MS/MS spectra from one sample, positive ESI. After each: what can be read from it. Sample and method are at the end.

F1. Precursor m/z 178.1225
178.1225 <1.00> [C11H16NO+ (precursor)], 119.0490 <0.58> [C8H7O+ (C3H9N lost)], 58.0656 <0.23> [C3H8N+], 91.0542 <0.13> [C7H7+ (C4H9NO lost)], 172.9527 <0.08>, 59.0732 <0.02>, 154.9411 <0.02>
Call: The ion is C11H16NO+. Likely class: Benzene and substituted derivatives. Estimated probability 1.00. It comes off at 0.3 min.
Structure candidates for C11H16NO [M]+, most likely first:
- (3-formylphenyl)methyl-trimethylazanium, C[N+](C)(C)Cc1cccc(C=O)c1 34%
- (2-formylphenyl)methyl-trimethylazanium, C[N+](C)(C)Cc1ccccc1C=O 27%
- trimethyl(phenacyl)azanium, C[N+](C)(C)CC(=O)c1ccccc1 16%
- (4-formylphenyl)methyl-trimethylazanium, C[N+](C)(C)Cc1ccc(C=O)cc1 4%
- not listed 19%

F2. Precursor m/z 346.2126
176.1069 <1.00> [C11H14NO+], 152.1071 <0.79> [C9H14NO+], 150.0913 <0.38> [C9H12NO+], 126.0915 <0.37> [C7H12NO+], 124.0756 <0.32> [C7H10NO+], 261.1592 <0.30> [C15H21N2O2+ (C4H7NO lost)], 178.1224 <0.22> [C11H16NO+], 346.2156 <0.09> [C19H28N3O3+ (precursor)], 84.0443 <0.07> [C4H6NO+], 84.0148 <0.07>
Call: Ion formula probably C19H28N3O3+. Estimated probability 0.60. It comes off at 2.5 min.

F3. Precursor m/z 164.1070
164.1070 <1.00> [C10H14NO+ (precursor)], 86.0602 <0.46> [C4H8NO+ (C6H6 lost)], 113.9635 <0.28>, 131.9743 <0.24>, 79.0542 <0.23> [C6H7+ (C4H7NO lost)], 100.0242 <0.13>, 136.1123 <0.12> [C9H14N+ (CO lost)], 72.9376 <0.11>, 81.0699 <0.08> [C6H9+ (C4H5NO lost)]
Call: The ion is C10H14NO+. Estimated probability 0.99. It comes off at 2.6 min.

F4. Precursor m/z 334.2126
164.1070 <1.00> [C10H14NO+], 124.0756 <0.84> [C7H10NO+], 209.1287 <0.30> [C11H17N2O2+], 249.1592 <0.21> [C14H21N2O2+ (C4H7NO lost)], 98.0600 <0.21> [C5H8NO+], 86.0605 <0.05> [C4H8NO+], 228.1208 <0.03>, 79.0541 <0.02>, 96.0796 <0.02>, 318.1218 <0.02>, 103.1159 <0.02>
Call: Likely formula C18H27N3O3 ([M+H]+, ion C18H28N3O3+). Estimated probability 0.92. It comes off at 2.8 min.
Structure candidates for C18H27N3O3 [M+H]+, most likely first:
- O=C1CCCN1C=CCC(CCN1CCCC1=O)N1CCCC1=O (in silico) 7%
- O=C1CCCN1C1CC(N2CCCC2=O)CC(N2CCCC2=O)C1 (in silico) 3%
- not listed 90%

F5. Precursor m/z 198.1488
135.1167 <1.00> [C10H15+ (CH5NO2 lost)], 152.1434 <0.94> [C10H18N+ (CH2O2 lost)], 198.1488 <0.88> [C11H20NO2+ (precursor)], 69.0702 <0.68> [C5H9+], 107.0854 <0.47> [C8H11+ (C3H9NO2 lost)], 153.1274 <0.27> [C10H17O+ (CH3NO lost)], 93.0698 <0.27> [C7H9+], 97.0648 <0.26> [C6H9O+], 100.0757 <0.23> [C5H10NO+ (C6H10O lost)], 163.1116 <0.19> [C11H15O+ (H2O + NH3 lost)], 114.0914 <0.17> [C6H12NO+ (C5H8O lost)], 95.0856 <0.16> [C7H11+], 111.0802 <0.15> [C7H11O+ (C4H9NO lost)], 111.1168 <0.15> [C8H15+ (C3H5NO2 lost)], 79.0543 <0.14> [C6H7+], 170.1543 <0.14> [C10H20NO+ (CO lost)], 81.0700 <0.12> [C6H9+], 121.1014 <0.11> [C9H13+ (C2H7NO2 lost)]
Call: The ion is C11H20NO2+. Estimated probability 1.00. It comes off at 3.6 min.
Structure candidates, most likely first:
- azacyclododecane-2,12-dione, O=C1CCCCCCCCCC(=O)N1 as [M+H]+ 9%
- 11-amino-11-oxoundecanoic acid, NC(=O)CCCCCCCCCC(=O)O as [M+H-H2O]+ (in silico) 3%
- not listed 88%

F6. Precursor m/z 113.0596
55.0183 <1.00> [C3H3O+ (C3H6O lost)], 113.0597 <0.14> [C6H9O2+ (precursor)], 71.9296 <0.12>, 96.0807 <0.09>, 71.9405 <0.05>, 70.0654 <0.03>, 72.9373 <0.03>
Call: The ion is C6H9O2+. Estimated probability 0.99. It comes off at 3.6 min.

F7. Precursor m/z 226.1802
226.1800 <1.00> [C13H24NO2+ (precursor)], 180.1745 <0.92> [C12H22N+ (CH2O2 lost)], 163.1480 <0.40> [C12H19+ (CH5NO2 lost)], 81.0700 <0.35> [C6H9+], 83.0856 <0.31> [C6H11+], 95.0854 <0.30> [C7H11+], 107.0854 <0.24> [C8H11+], 97.1011 <0.23> [C7H13+], 121.1011 <0.19> [C9H13+], 93.0698 <0.14> [C7H9+], 181.1585 <0.14> [C12H21O+ (CH3NO lost)], 69.0702 <0.14> [C5H9+], 55.0547 <0.13> [C4H7+], 67.0545 <0.12> [C5H7+], 198.1849 <0.12>, 124.1120 <0.11> [C8H14N+], 57.0704 <0.09> [C4H9+], 208.1695 <0.09>
Call: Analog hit: FA 13:1;O2 | [M+H-H2O]+ | delta -0.9840 | +HN -O. Ion formula C13H24NO2+. Most simply O replaced by NH (such as acid to amide), position undetermined. Treat the relationship as a lead only. It comes off at 4.4 min.

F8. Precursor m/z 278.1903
278.1901 <1.00> [C20H24N+ (precursor)], 91.0542 <0.58> [C7H7+ benzyl/tropylium], 233.1324 <0.55> [C18H17+ (C2H7N lost)], 105.0698 <0.45> [C8H9+], 117.0698 <0.42> [C9H9+], 191.0853 <0.24> [C15H11+ (C5H13N lost)], 84.0808 <0.15> [C5H10N+], 155.0854 <0.13> [C12H11+], 218.1089 <0.12> [C17H14+•], 205.1010 <0.10> [C16H13+ from *C=C1c2ccccc2CCc2ccccc21], 58.0656 <0.06> [C3H8N+ dimethyliminium], 129.0698 <0.05> [C10H9+], 178.0774 <0.05>, 179.0854 <0.05> [C14H11+ (C6H13N lost)], 204.0933 <0.03>, 193.1009 <0.03> [C15H13+ (C5H11N lost)], 141.0697 <0.02> [C11H9+], 207.1171 <0.02> [C16H15+ from *C=C1c2ccccc2CCc2ccccc21]
Call: [M+H]+ of Amitriptyline (C20H23N); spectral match. c12ccccc1C(=CCCN(C)C)c1ccccc1CC2. Compound class: Benzenoids > Dibenzocycloheptenes. It comes off at 4.4 min.

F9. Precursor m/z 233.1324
233.1324 <1.00> [C18H17+ (precursor)], 91.0542 <0.47> [C7H7+], 105.0699 <0.21> [C8H9+], 117.0699 <0.16> [C9H9+], 191.0855 <0.15> [C15H11+ (C3H6 lost)], 218.1094 <0.13> [C17H14+•], 205.1013 <0.11> [C16H13+ (C2H4 lost)], 155.0855 <0.11> [C12H11+ (C6H6 lost)], 204.0933 <0.05>, 178.0779 <0.04>, 203.0855 <0.03> [C16H11+ (C2H6 lost)], 129.0703 <0.02> [C10H9+], 179.0863 <0.01>, 85.8723 <0.01>
Call: The ion is C18H17+. Estimated probability 1.00. It comes off at 4.4 min.

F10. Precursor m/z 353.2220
353.2231 <1.00> [C22H29N2O2+ (precursor)], 98.0601 <0.47> [C5H8NO+], 131.0855 <0.45> [C10H11+], 268.1692 <0.41> [C18H22NO+ (C4H7NO lost)], 138.0914 <0.28> [C8H12NO+], 183.1173 <0.26> [C14H15+], 126.0916 <0.23> [C7H12NO+], 124.0754 <0.14> [C7H10NO+], 86.0601 <0.10> [C4H8NO+], 112.0758 <0.09> [C6H10NO+], 129.0702 <0.07> [C10H9+], 155.0854 <0.06> [C12H11+], 160.8264 <0.06>, 236.1514 <0.05> [C13H20N2O2+•], 270.1866 <0.05>
Call: The ion is C22H29N2O2+. Estimated probability 0.99. It comes off at 4.5 min.

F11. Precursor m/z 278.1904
278.1901 <1.00> [C20H24N+ (precursor)], 233.1327 <0.49> [C18H17+ (C2H7N lost)], 91.0541 <0.38> [C7H7+ benzyl/tropylium], 105.0699 <0.36> [C8H9+], 117.0694 <0.26> [C9H9+], 205.1013 <0.12> [C16H13+ from *C=C1c2ccccc2CCc2ccccc21], 191.0844 <0.11>, 155.0855 <0.08> [C12H11+], 218.1090 <0.07> [C17H14+•], 84.0809 <0.06> [C5H10N+], 209.2293 <0.05>, 58.0655 <0.04> [C3H8N+ dimethyliminium]
Call: C20H23N, seen as [M+H]+. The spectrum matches Amitriptyline, CN(C)CCC=C1c2ccccc2CCc2ccccc21 (MSI level 2). Belongs to Benzenoids > Dibenzocycloheptenes. It comes off at 4.7 min.

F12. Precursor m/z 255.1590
195.1378 <1.00> [C12H19O2+ (C2H4O2 lost)], 139.0753 <0.15> [C8H11O2+], 109.1012 <0.15> [C8H13+], 149.1324 <0.13> [C11H17+], 151.1485 <0.12> [C11H19+], 167.1429 <0.09> [C11H19O+ (C3H4O3 lost)], 255.1587 <0.09> [C14H23O4+ (precursor)], 137.0961 <0.08> [C9H13O+], 57.0703 <0.07> [C4H9+], 193.1592 <0.06> [C13H21O+ (CH2O3 lost)], 111.0806 <0.04> [C7H11O+], 135.0803 <0.04> [C9H11O+], 125.0961 <0.04> [C8H13O+], 191.1429 <0.04> [C13H19O+ (CH2O2 + H2O lost)], 107.0858 <0.04>, 95.0856 <0.04>, 153.0911 <0.04>, 83.0858 <0.03>
Call: Likely formula C14H22O4 ([M+H]+, ion C14H23O4+). Estimated probability 0.91. It comes off at 4.8 min.

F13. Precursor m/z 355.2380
270.1848 <1.00> [C18H24NO+ (C4H7NO lost)], 355.2382 <0.78> [C22H31N2O2+ (precursor)], 185.1323 <0.68> [C14H17+], 86.0601 <0.45> [C4H8NO+], 98.0599 <0.33> [C5H8NO+], 112.0757 <0.21> [C6H10NO+], 183.1494 <0.20> [C10H19N2O+], 98.0964 <0.16> [C6H12N+], 159.1171 <0.16> [C12H15+], 157.1012 <0.14> [C12H13+], 119.0852 <0.14> [C9H11+], 138.0913 <0.08> [C8H12NO+], 143.0854 <0.08> [C11H11+], 165.1396 <0.06>, 79.0544 <0.06> [C6H7+], 145.1010 <0.06> [C11H13+], 183.1351 <0.05>, 166.1225 <0.05> [C10H16NO+]
Call: Ion formula probably C22H31N2O2+. Estimated probability 0.82. It comes off at 4.8 min.

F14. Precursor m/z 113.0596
113.0596 <1.00> [C6H9O2+ (precursor)], 69.0337 <0.81> [C4H5O+ (C2H4O lost)], 71.9405 <0.14>, 71.9296 <0.08>, 96.0806 <0.06>, 58.0655 <0.05>, 89.9509 <0.03>, 53.0027 <0.02>, 72.9373 <0.02>, 90.9477 <0.02>
Call: The ion is C6H9O2+. Estimated probability 1.00. It comes off at 4.9 min.
Structure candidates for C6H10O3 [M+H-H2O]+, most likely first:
- (Hydroxyethyl)methacrylate, C=C(C)C(=O)OCCO 43%
- not listed 57%

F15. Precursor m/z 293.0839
156.9953 <1.00> [C6H5O3S+ from *S(=O)(=O)c1ccc(O)cc1], 293.0840 <0.47> [C15H17O4S+ (precursor)], 251.0371 <0.24> [C12H11O4S+ (C3H6 lost)], 121.0395 <0.18>, 109.0284 <0.16> [C6H5O2+], 111.0440 <0.11> [C6H7O2+], 94.0413 <0.03>, 65.0389 <0.03>, 199.0421 <0.03>
Call: Best structure, with high confidence: 4-((4-Isopropoxyphenyl)sulfonyl)phenol, CC(C)Oc1ccc(S(=O)(=O)c2ccc(O)cc2)cc1 (C15H16O4S, [M+H]+). Likely class: Benzene and substituted derivatives. Estimated probability 0.91. It comes off at 5.0 min.
Structure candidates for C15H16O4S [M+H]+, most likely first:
- 4-((4-Isopropoxyphenyl)sulfonyl)phenol, CC(C)Oc1ccc(S(=O)(=O)c2ccc(O)cc2)cc1 91%
- not listed 9%

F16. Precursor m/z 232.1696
232.1695 <1.00> [C15H22NO+ (precursor)], 119.0856 <0.30> [C9H11+], 98.0601 <0.15> [C5H8NO+], 126.0910 <0.13> [C7H12NO+], 86.0601 <0.07> [C4H8NO+], 100.0755 <0.02> [C5H10NO+], 67.0588 <0.01>
Call: Likely formula C15H21NO ([M+H]+, ion C15H22NO+). Likely class: Benzene and substituted derivatives. Estimated probability 0.97. It comes off at 5.1 min.

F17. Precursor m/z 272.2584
254.2477 <1.00> [C16H32NO+ (H2O lost)], 272.2581 <0.50> [C16H34NO2+ (precursor)], 100.0757 <0.21> [C5H10NO+], 86.0600 <0.11> [C4H8NO+], 104.0705 <0.05> [C4H10NO2+], 58.0655 <0.04>, 118.0861 <0.03>, 57.0703 <0.03>
Call: Likely formula C16H33NO2 ([M+H]+, ion C16H34NO2+). Estimated probability 0.81. It comes off at 5.2 min.
Structure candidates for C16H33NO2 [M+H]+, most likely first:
- CCCCCCCCCCCCN1CCOC(O)C1 (in silico) 11%
- not listed 89%

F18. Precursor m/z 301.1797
231.1016 <1.00> [C14H15O3+ (C5H10 lost)], 203.1065 <0.94> [C13H15O2+ (C6H10O lost)], 301.1792 <0.33> [C19H25O3+ (precursor)], 283.1693 <0.33> [C19H23O2+ (H2O lost)], 241.1221 <0.22> [C16H17O2+ (C3H8O lost)], 205.0860 <0.22> [C12H13O3+ (C7H12 lost)], 233.1175 <0.21> [C14H17O3+ (C5H8 lost)], 265.1585 <0.20> [C19H21O+ (2 H2O lost)], 189.0917 <0.10> [C12H13O2+], 217.0854 <0.08> [C13H13O3+ (C6H12 lost)], 147.0802 <0.07> [C10H11O+], 69.0703 <0.06> [C5H9+], 257.1891 <0.06> [C18H25O+ (CO2 lost)], 207.1017 <0.06> [C12H15O3+ (C7H10 lost)], 245.1169 <0.06> [C15H17O3+ (C4H8 lost)], 223.1122 <0.05> [C16H15O+ (C3H10O2 lost)], 175.1118 <0.05> [C12H15O+], 201.1271 <0.05> [C14H17O+]
Call: The ion is C19H25O3+. Estimated probability 1.00. It comes off at 5.2 min.

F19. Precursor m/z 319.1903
301.1798 <1.00> [C19H25O3+ (H2O lost)], 231.1014 <0.60> [C14H15O3+ (C5H12O lost)], 205.0860 <0.34> [C12H13O3+], 283.1680 <0.31>, 257.1901 <0.31> [C18H25O+ (CH2O3 lost)], 203.1057 <0.24> [C13H15O2+], 265.1577 <0.14> [C19H21O+ (3 H2O lost)], 241.1225 <0.11> [C16H17O2+ (C3H10O2 lost)], 233.1170 <0.10> [C14H17O3+ (C5H10O lost)], 201.1277 <0.08> [C14H17O+], 319.1915 <0.07> [C19H27O4+ (precursor)], 162.9202 <0.05>, 89.9839 <0.05>, 67.0394 <0.04>, 52.9356 <0.04>
Call: Likely formula C19H26O4 ([M+H]+, ion C19H27O4+). Estimated probability 0.95. It comes off at 5.3 min.

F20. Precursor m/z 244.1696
244.1695 <1.00> [C16H22NO+ (precursor)], 98.0601 <0.76> [C5H8NO+], 138.0912 <0.29> [C8H12NO+], 159.1172 <0.12> [C12H15+ (C4H7NO lost)], 86.0601 <0.06> [C4H8NO+], 131.0858 <0.06> [C10H11+], 70.0654 <0.05> [C4H8N+], 117.0697 <0.04> [C9H9+], 126.0913 <0.03>, 178.9149 <0.03>, 89.0909 <0.03>, 106.0329 <0.02>, 229.0629 <0.02>
Call: Ion formula probably C16H22NO+. Estimated probability 0.88. It comes off at 5.3 min.

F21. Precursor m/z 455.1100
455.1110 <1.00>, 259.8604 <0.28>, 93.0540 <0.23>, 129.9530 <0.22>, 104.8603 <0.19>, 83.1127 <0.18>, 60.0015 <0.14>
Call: No confident match or formula. It comes off at 5.4 min.

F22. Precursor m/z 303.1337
303.1334 <1.00> [C16H19N2O4+ (precursor)], 150.0553 <0.14> [C8H8NO2+], 122.0361 <0.14> [C7H6O2+•], 152.0701 <0.12> [C8H10NO2+], 151.0631 <0.12> [C8H9NO2+•], 124.0755 <0.10> [C7H10NO+], 125.0594 <0.08> [C7H9O2+], 109.0646 <0.06> [C7H9O+], 95.0492 <0.05> [C6H7O+], 93.0571 <0.05> [C6H7N+•], 166.0869 <0.03> [C9H12NO2+], 151.0731 <0.03>, 92.0498 <0.03> [C6H6N+], 90.9764 <0.02>, 97.9210 <0.02>
Call: The ion is C16H19N2O4+. Estimated probability 0.99. It comes off at 5.5 min.

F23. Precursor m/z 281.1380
135.0803 <1.00> [C9H11O+], 107.0854 <0.56> [C8H11+], 69.0338 <0.39> [C4H5O+], 85.0284 <0.17> [C4H5O2+], 57.0340 <0.15> [C3H5O+], 61.0288 <0.13> [C2H5O2+], 83.0492 <0.13> [C5H7O+], 129.0544 <0.12> [C6H9O3+], 91.0389 <0.11> [C3H7O3+], 111.0439 <0.10> [C6H7O2+], 119.0855 <0.08> [C9H11+], 81.0335 <0.06> [C5H5O+], 147.0649 <0.05> [C6H11O4+], 99.0442 <0.04>, 73.0286 <0.03>, 71.0493 <0.02>, 55.0546 <0.02>, 91.0541 <0.02>
Call: The ion is C15H21O5+. Estimated probability 1.00. It comes off at 5.5 min.
Structure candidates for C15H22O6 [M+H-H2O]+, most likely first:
- Cc1ccc(C2OC(CO)C(O)C(C(O)CO)O2)cc1C 27%
- Cc1ccc(C2OCC(O)C(C(O)C(O)CO)O2)cc1C 9%
- Cc1ccc(C2OCC(O)C(C(O)C(O)CO)O2)c(C)c1 7%
- not listed 57%

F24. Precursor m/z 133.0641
133.0647 <1.00> [C9H9O+ (precursor)], 105.0699 <0.74> [C8H9+ (CO lost)], 123.0804 <0.28>, 79.0544 <0.17> [C6H7+ (C3H2O lost)], 103.0542 <0.08> [C8H7+ (CH2O lost)], 95.0490 <0.04> [C6H7O+ (C3H2 lost)], 91.0542 <0.03>, 89.0599 <0.03>, 98.0071 <0.03>, 89.0019 <0.02>
Call: The ion is C9H9O+. Likely class: Benzene and substituted derivatives. Estimated probability 1.00. It comes off at 5.6 min.

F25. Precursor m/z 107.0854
107.0855 <1.00> [C8H11+ (precursor)], 91.0542 <0.93> [C7H7+ (CH4 lost)], 105.0698 <0.44>, 79.0544 <0.14> [C6H7+ (C2H4 lost)], 65.0390 <0.08> [C5H5+ (C3H6 lost)], 67.0545 <0.02>, 56.9652 <0.02>, 92.0620 <0.02>
Call: The ion is C8H11+. Estimated probability 1.00. It comes off at 5.6 min.

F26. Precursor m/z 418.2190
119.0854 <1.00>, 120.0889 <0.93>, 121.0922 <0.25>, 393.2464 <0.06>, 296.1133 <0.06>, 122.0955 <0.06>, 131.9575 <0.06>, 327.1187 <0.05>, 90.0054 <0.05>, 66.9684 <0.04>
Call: Unassigned. It comes off at 5.6 min.

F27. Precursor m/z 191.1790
135.1167 <1.00> [C10H15+ (C4H8 lost)], 107.0855 <0.43> [C8H11+ (C6H12 lost)], 121.1011 <0.30> [C9H13+ (C5H10 lost)], 191.1794 <0.21> [C14H23+ (precursor)], 119.0855 <0.19> [C9H11+ (C5H12 lost)], 83.0856 <0.17> [C6H11+], 93.0699 <0.16> [C7H9+ (C7H14 lost)], 149.1326 <0.10> [C11H17+ (C3H6 lost)], 69.0702 <0.09> [C5H9+], 91.0541 <0.09> [C7H7+], 55.0548 <0.07> [C4H7+], 109.1010 <0.06> [C8H13+ (C6H10 lost)], 105.0700 <0.06> [C8H9+ (C6H14 lost)], 95.0854 <0.05> [C7H11+ (C7H12 lost)], 133.1009 <0.04> [C10H13+ (C4H10 lost)], 57.0703 <0.04> [C4H9+], 120.0935 <0.04>, 79.0543 <0.03>
Call: The ion is C14H23+. Estimated probability 1.00. It comes off at 5.6 min.

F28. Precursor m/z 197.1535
141.0909 <1.00> [C8H13O2+ (C4H8 lost)], 197.1535 <0.79> [C12H21O2+ (precursor)], 57.0703 <0.62> [C4H9+], 131.9742 <0.06>, 113.9635 <0.05>, 83.0490 <0.04> [C5H7O+], 127.0756 <0.04> [C7H11O2+ (C5H10 lost)], 132.9769 <0.04>, 90.9476 <0.03>, 92.8609 <0.03>, 114.9665 <0.02>
Call: Likely formula C12H20O2 ([M+H]+, ion C12H21O2+). Estimated probability 0.96. It comes off at 5.8 min.
Structure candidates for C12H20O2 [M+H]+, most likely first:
- 2-tert-butyl-5,5-dimethylcyclohexane-1,3-dione, CC1(C)CC(=O)C(C(C)(C)C)C(=O)C1 44%
- 5,5-dimethyl-3-(2-methylpropoxy)cyclohex-2-en-1-one, CC(C)COC1=CC(=O)CC(C)(C)C1 6%
- not listed 50%

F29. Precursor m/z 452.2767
311.2580 <1.00> [C19H35O3+], 62.0604 <0.23> [C2H8NO+], 81.0697 <0.14> [C6H9+], 121.1013 <0.08> [C9H13+], 155.0106 <0.08> [C3H8O5P+], 151.8569 <0.07>, 308.6824 <0.06>, 61.0393 <0.05>
Call: Fragments are those of a lysophosphatidylethanolamine. Mass fits LPE 16:1, C21H42NO7P, as [M+H]+. It comes off at 5.8 min.

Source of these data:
Source given for the study: environmental samples
Acquired on: Q Exactive
Preparation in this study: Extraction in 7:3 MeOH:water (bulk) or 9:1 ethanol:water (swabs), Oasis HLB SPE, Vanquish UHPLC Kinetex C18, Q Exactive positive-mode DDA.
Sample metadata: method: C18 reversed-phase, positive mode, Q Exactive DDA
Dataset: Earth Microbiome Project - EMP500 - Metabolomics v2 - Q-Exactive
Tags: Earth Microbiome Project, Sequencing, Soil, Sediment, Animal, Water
